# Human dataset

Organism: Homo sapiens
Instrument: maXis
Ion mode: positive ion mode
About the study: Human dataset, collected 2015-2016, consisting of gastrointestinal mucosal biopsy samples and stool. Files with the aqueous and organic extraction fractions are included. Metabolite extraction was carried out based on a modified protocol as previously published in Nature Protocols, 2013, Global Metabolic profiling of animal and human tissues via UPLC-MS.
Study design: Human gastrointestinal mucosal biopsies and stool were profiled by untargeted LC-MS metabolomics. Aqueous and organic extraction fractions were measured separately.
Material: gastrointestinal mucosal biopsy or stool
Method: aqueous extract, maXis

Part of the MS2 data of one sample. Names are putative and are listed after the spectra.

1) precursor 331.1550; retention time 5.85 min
131.004 2
165.069 29 C13H9+
166.077 60
167.081 10
183.075 3
193.075 5
199.031 2
201.046 100 C13H10Cl+
202.049 13
203.044 30
204.046 4
257.069 3
2) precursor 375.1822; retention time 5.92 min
165.069 16
166.077 34
167.081 4
193.076 2 C13H9N2+
201.046 100
202.049 14
203.043 28
204.046 3
3) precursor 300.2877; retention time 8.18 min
57.969 9
97.098 15
107.086 8 C8H11+
113.934 8
117.965 8
122.098 9 C8H12N+
133.096 8
166.161 10
167.938 10
182.939 8
184.203 9
196.958 7
198.218 11
210.876 8
210.919 9
226.247 8
229.105 8
233.896 8
252.268 39 C17H34N+ (loss of CH4O2)
253.271 9
254.279 8
257.242 9
264.265 29
265.274 14
272.178 8
282.278 100 C18H36NO+ (loss of H2O)
283.283 16
296.917 8
4) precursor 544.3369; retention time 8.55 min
104.106 32 C5H14NO+
105.110 8
106.050 3
119.090 4
125.001 9 C2H6O4P+
146.978 9
166.062 4 C5H13NO3P+
181.028 4
184.073 100 C5H15NO4P+
185.075 7
194.001 3
205.061 6
227.038 3
295.119 3
324.024 3
337.272 7 C21H37O3+
348.655 3
379.682 4
433.433 4
459.242 3
483.248 35
483.773 4
484.245 12
485.249 4
514.651 3
526.335 9
542.322 7
544.340 20 C28H51NO7P+ (precursor)
5) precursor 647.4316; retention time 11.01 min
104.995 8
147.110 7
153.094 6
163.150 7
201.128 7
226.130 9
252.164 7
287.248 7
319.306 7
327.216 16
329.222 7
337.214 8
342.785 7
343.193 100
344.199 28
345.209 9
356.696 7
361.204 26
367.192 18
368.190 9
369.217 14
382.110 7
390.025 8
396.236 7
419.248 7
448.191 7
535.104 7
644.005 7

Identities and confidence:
1 (331.1550): The ion is C19H24ClN2O+. Likely class: Benzene and substituted derivatives. (p = 0.99)
2 (375.1822): Hydroxyzine, C21H27ClN2O2, [M+H]+, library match (level 2). SMILES C(c1ccccc1)(c1ccc(Cl)cc1)N1CCN(CCOCCO)CC1. Belongs to Benzenoids > Benzene and substituted derivatives.
3 (300.2877): The ion is C18H38NO2+.
4 (544.3369): [M+H]+ of LPC 20:4, C28H50NO7P. (p = 0.91)
5 (647.4316): Unassigned.
